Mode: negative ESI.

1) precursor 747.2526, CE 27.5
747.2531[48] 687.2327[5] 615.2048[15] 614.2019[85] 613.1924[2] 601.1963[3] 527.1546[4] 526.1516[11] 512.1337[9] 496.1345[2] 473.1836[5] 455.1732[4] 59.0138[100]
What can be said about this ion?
No confident match or formula.

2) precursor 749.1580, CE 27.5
353.0517[7] [C15H13O10-] 309.0619[14] [C14H13O8-] 265.0718[63] [C13H13O6-] 237.0769[32] [C12H13O5-] 222.0535[11] [C11H10O5-•] 197.0456[100] [C9H9O5-] 182.0221[27] [C8H6O5-•] 179.0350[8] [C9H7O4-] 166.9988[11] 166.0272[5] 161.0246[9] [C9H5O3-] 153.0559[33] [C8H9O3-] 139.0039[16] 138.0324[21] [C7H6O3-•] 129.0195[49] [C5H5O4-] 123.0090[18] 121.0297[42] [C7H5O2-] 111.0089[30] [C5H3O3-] 85.0296[81] [C4H5O2-] 83.0140[17] [C4H3O2-] 57.0345[12] [C3H5O-] 55.0187[5] [C3H3O-]
What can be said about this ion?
C33H33O20- fits the precursor and fragments; [M-H]- of C33H34O20. Structure not assigned.

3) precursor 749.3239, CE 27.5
671.7516[5] 387.1660[100] [C18H27O9-] 223.0627[5] 207.1030[7] [C12H15O3-] 133.0146[12] [C4H5O5-] 115.0040[6] [C4H3O4-] 113.0247[4] [C5H5O3-] 101.0247[7] [C4H5O3-] 89.0246[13] [C3H5O3-] 87.8974[5] 85.0295[6] [C4H5O2-] 83.0141[6] [C4H3O2-] 79.8933[4] 71.0139[14] [C3H3O2-] 59.0138[44] [C2H3O2-] 53.9347[4]
Which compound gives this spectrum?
Ion formula probably C34H53O18-.

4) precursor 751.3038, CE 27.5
621.3137[27] [C29H49O14-] 603.3015[16] [C29H47O13-] 579.3029[20] [C27H47O13-] 562.2944[7] 561.2919[67] [C27H45O12-] 543.2814[35] [C27H43O11-] 399.2396[8] [C21H35O7-] 179.0354[8] [C9H7O4-] 161.0452[7] [C6H9O5-] 161.0247[19] [C9H5O3-] 135.0456[10] [C8H7O2-] 133.0297[8] [C8H5O2-] 125.0247[8] [C6H5O3-] 113.0246[30] [C5H5O3-] 101.0245[24] [C4H5O3-] 95.0138[6] [C5H3O2-] 89.0244[15] [C3H5O3-] 85.0295[23] [C4H5O2-] 83.0139[7] [C4H3O2-] 73.0296[13] [C3H5O2-] 71.0139[42] [C3H3O2-] 59.0139[100] [C2H3O2-]
What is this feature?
Ion formula probably C33H51O19-.

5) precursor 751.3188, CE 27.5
751.3220[4] [C37H51O16- precursor] 224.0647[4] 223.0613[100] [C11H11O5-] 205.0506[10] [C11H9O4-] 190.0273[8] 179.0715[4] [C10H11O3-] 175.0039[3] 164.0481[46] [C9H8O3-•] 149.0246[53] [C8H5O3-] 147.0453[3] 121.0296[9] [C7H5O2-] 99.0089[2] 71.0139[3] 59.0138[5] [C2H3O2-]
What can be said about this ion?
C37H51O16-; most likely C37H52O16 as [M-H]-. No structure assigned.

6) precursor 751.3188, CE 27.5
751.3220[4] [C37H51O16- precursor] 224.0647[4] 223.0613[100] [C11H11O5-] 205.0506[10] [C11H9O4-] 190.0273[8] 179.0715[4] [C10H11O3-] 175.0039[3] 164.0481[46] [C9H8O3-•] 149.0246[53] [C8H5O3-] 147.0453[3] 121.0296[9] [C7H5O2-] 99.0089[2] 71.0139[3] 59.0138[5] [C2H3O2-]
Best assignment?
C37H51O16-; most likely C37H52O16 as [M-H]-. No structure assigned.

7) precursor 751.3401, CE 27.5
707.2921[4] 331.1762[3] 289.1656[10] [C14H25O6-] 223.0612[4] 179.0352[4] [C9H7O4-] 164.0480[2] 161.0455[3] 161.0247[4] 149.0247[2] 135.0454[8] [C8H7O2-] 113.0246[4] 101.0245[7] [C4H5O3-] 99.0088[2] 85.0296[6] [C4H5O2-] 73.0296[4] [C3H5O2-] 71.0139[9] [C3H3O2-] 59.0138[100] [C2H3O2-]
Annotation?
Ion formula probably C34H55O18-.

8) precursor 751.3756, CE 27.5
415.1449[2] 397.1349[6] [C15H25O12-] 277.2176[3] 75.0088[100] [C2H3O3-] 72.9931[3]
What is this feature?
The ion is best explained as C35H59O17-.

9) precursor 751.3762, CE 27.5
415.1462[3] 397.1350[6] [C15H25O12-] 277.2174[3] 75.0088[100] [C2H3O3-] 72.9931[4] [C2HO3-]
Identity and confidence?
Precursor ion composition C35H59O17-; no structure assigned.

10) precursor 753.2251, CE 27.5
753.2258[39] [C34H41O19- precursor] 619.1895[4] 591.1946[7] [C25H35O16-] 180.0385[4] 179.0351[98] [C9H7O4-] 162.0279[4] 161.0246[82] [C9H5O3-] 151.0403[17] [C8H7O3-] 150.0326[7] 136.0488[4] 135.0454[100] [C8H7O2-] 134.0382[5] 133.0297[36] [C8H5O2-] 132.0215[3] 131.0352[2] 123.0454[10] [C7H7O2-] 113.0246[8] [C5H5O3-] 107.0506[2] 85.0295[5] [C4H5O2-] 71.0139[5] [C3H3O2-] 59.0139[5] [C2H3O2-]
What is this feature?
C34H41O19-; most likely C34H42O19 as [M-H]-. No structure assigned.

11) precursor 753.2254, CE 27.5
753.2251[43] [C34H41O19- precursor] 619.1893[3] 591.1935[8] [C25H35O16-] 180.0383[3] 179.0351[100] [C9H7O4-] 162.0284[2] 161.0246[69] [C9H5O3-] 151.0402[12] [C8H7O3-] 150.0326[6] 136.0484[3] 135.0454[95] [C8H7O2-] 134.0378[5] 133.0297[35] [C8H5O2-] 132.0221[2] 123.0454[9] [C7H7O2-] 113.0246[6] [C5H5O3-] 85.0296[4] 71.0139[4] 61.9883[2] 59.0138[3]
Best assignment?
C34H41O19-; most likely C34H42O19 as [M-H]-. No structure assigned.

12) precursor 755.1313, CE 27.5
369.0461[11] [C15H13O11-] 192.0228[2] 191.0199[69] [C6H7O7-] 177.0195[4] 173.0098[2] 147.0300[22] [C5H7O5-] 133.0296[15] [C8H5O2-] 129.0195[8] [C5H5O4-] 123.0455[3] 111.0091[4] [C5H3O3-] 105.0344[2] 89.0247[2] 85.0295[100] [C4H5O2-] 83.0138[3] 72.9932[2] 71.0139[3] 59.0139[5] [C2H3O2-] 57.0345[13] [C3H5O-]
What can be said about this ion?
Formula only (level 4): C31H32O22, [M-H]-.

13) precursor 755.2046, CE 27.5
712.2187[7] 711.2142[62] [C32H39O18-] 669.2011[9] 507.2085[3] 387.1654[3] 345.1552[3] 323.0771[3] 191.0201[6] [C6H7O7-] 179.0349[14] [C9H7O4-] 162.0280[3] 161.0246[100] [C9H5O3-] 135.0454[21] [C8H7O2-] 133.0297[41] [C8H5O2-] 132.0216[2] 117.0348[2] 113.0247[3] 101.0244[5] [C4H5O3-] 89.0245[2] 85.0296[16] [C4H5O2-] 73.0295[3] 71.0138[6] [C3H3O2-] 59.0138[15] [C2H3O2-]
Best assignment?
C33H39O20-; most likely C33H40O20 as [M-H]-. No structure assigned.

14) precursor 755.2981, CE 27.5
378.1485[2] 377.1456[51] [C16H25O10-] 359.1363[4] 191.0199[41] [C6H7O7-] 185.1185[4] [C10H17O3-] 179.0349[5] [C9H7O4-] 173.0094[3] 161.0246[6] [C9H5O3-] 147.0302[14] [C5H7O5-] 135.0455[8] [C8H7O2-] 133.0296[3] 129.0197[9] [C5H5O4-] 111.0090[6] [C5H3O3-] 85.0296[100] [C4H5O2-] 83.0136[2] 75.0087[3] 72.9931[2] 71.0138[5] [C3H3O2-] 59.0139[7] [C2H3O2-] 57.0345[13] [C3H5O-] 55.0188[3]
Annotation?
Ion formula probably C32H51O20-.

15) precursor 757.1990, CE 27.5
367.0655[4] 323.0765[5] 261.0766[3] 195.0668[4] 193.0506[22] [C10H9O4-] 191.0202[14] [C6H7O7-] 175.0400[9] [C10H7O3-] 173.0089[12] [C6H5O6-] 165.0557[4] [C9H9O3-] 161.0247[6] [C9H5O3-] 160.0169[4] 150.0325[5] 147.0299[7] [C5H7O5-] 134.0375[20] [C8H6O2-•] 133.0294[3] 129.0196[24] [C5H5O4-] 111.0089[9] [C5H3O3-] 85.0296[100] [C4H5O2-] 83.0141[4] 71.0138[5] [C3H3O2-] 59.0138[7] [C2H3O2-] 57.0345[12] [C3H5O-]
Which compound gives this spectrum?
Ion formula probably C36H37O18-.

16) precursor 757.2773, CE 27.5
551.2346[40] [C24H39O14-] 509.2241[68] [C22H37O13-] 390.1855[7] 389.1819[100] [C18H29O9-] 347.1714[32] [C16H27O8-] 329.1607[7] [C16H25O7-] 303.1811[6] [C15H27O6-] 263.0775[11] [C10H15O8-] 221.0665[16] [C8H13O7-] 179.0562[16] [C6H11O6-] 161.0457[13] [C6H9O5-] 161.0246[6] [C9H5O3-] 143.0353[6] [C6H7O4-] 129.0197[8] [C5H5O4-] 113.0246[22] [C5H5O3-] 101.0245[40] [C4H5O3-] 89.0245[17] [C3H5O3-] 85.0296[45] [C4H5O2-] 83.0139[11] [C4H3O2-] 73.0295[16] [C3H5O2-] 71.0139[40] [C3H3O2-] 59.0139[71] [C2H3O2-]
What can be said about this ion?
Ion formula probably C31H49O21-.

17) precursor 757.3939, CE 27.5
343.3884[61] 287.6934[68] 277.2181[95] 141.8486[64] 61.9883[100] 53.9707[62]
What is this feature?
Not annotated.

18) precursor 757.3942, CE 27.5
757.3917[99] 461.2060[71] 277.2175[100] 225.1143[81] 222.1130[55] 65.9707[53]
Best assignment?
Unknown.

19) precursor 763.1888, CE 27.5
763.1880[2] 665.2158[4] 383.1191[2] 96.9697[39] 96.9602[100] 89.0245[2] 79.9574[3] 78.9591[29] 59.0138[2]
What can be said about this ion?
No annotation.

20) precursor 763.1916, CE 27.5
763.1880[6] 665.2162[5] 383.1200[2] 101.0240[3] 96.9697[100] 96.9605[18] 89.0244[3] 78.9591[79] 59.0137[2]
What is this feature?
No annotation.

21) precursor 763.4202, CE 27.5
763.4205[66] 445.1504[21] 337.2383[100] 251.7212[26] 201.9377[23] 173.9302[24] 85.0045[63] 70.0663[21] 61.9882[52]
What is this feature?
No annotation.

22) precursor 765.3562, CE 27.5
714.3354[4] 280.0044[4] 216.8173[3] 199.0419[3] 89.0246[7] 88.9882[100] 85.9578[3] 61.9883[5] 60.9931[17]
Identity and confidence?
Not annotated.

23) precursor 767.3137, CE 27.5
767.3192[5] [C37H51O17- precursor] 224.0645[3] 223.0613[100] [C11H11O5-] 205.0506[11] [C11H9O4-] 190.0273[10] 179.0714[5] [C10H11O3-] 175.0038[4] 165.0510[2] 164.0481[50] [C9H8O3-•] 149.0246[56] [C8H5O3-] 147.0454[4] 121.0297[10] [C7H5O2-] 71.0139[2] 59.0138[5] [C2H3O2-]
What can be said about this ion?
C37H51O17-; most likely C37H52O17 as [M-H]-. No structure assigned.

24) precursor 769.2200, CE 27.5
769.2202[99] [C34H41O20- precursor] 607.1880[16] [C25H35O17-] 475.1466[15] [C20H27O13-] 329.0885[9] [C14H17O9-] 179.0352[19] [C9H7O4-] 167.0351[23] [C8H7O4-] 166.0271[6] 165.0195[10] [C8H5O4-] 161.0245[100] [C9H5O3-] 151.0405[9] [C8H7O3-] 150.0320[4] 149.0249[9] [C8H5O3-] 139.0399[5] [C7H7O3-] 135.0455[21] [C8H7O2-] 133.0297[53] [C8H5O2-] 123.0453[14] [C7H7O2-] 121.0297[9] [C7H5O2-] 113.0245[7] [C5H5O3-] 109.0296[46] [C6H5O2-] 85.0296[7] [C4H5O2-] 71.0140[6] [C3H3O2-] 59.0138[8] [C2H3O2-]
Best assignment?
C34H41O20-; most likely C34H42O20 as [M-H]-. No structure assigned.

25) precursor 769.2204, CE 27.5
769.2207[14] [C34H41O20- precursor] 639.1940[33] [C29H35O16-] 621.1830[19] [C29H33O15-] 607.1898[6] [C25H35O17-] 180.0389[4] 179.0351[53] [C9H7O4-] 162.0281[3] 161.0246[100] [C9H5O3-] 151.0404[15] [C8H7O3-] 150.0325[5] 149.0243[5] [C8H5O3-] 135.0454[43] [C8H7O2-] 134.0371[3] 133.0297[40] [C8H5O2-] 132.0220[3] 123.0454[8] [C7H7O2-] 121.0298[4] [C7H5O2-] 113.0246[9] [C5H5O3-] 109.0296[5] [C6H5O2-] 85.0295[6] [C4H5O2-] 71.0138[6] [C3H3O2-] 59.0139[4] [C2H3O2-]
Which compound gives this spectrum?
C34H41O20-; most likely C34H42O20 as [M-H]-. No structure assigned.

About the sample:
Source given for the study: Leonurus japonicus
MS platform: Q Exactive
Title: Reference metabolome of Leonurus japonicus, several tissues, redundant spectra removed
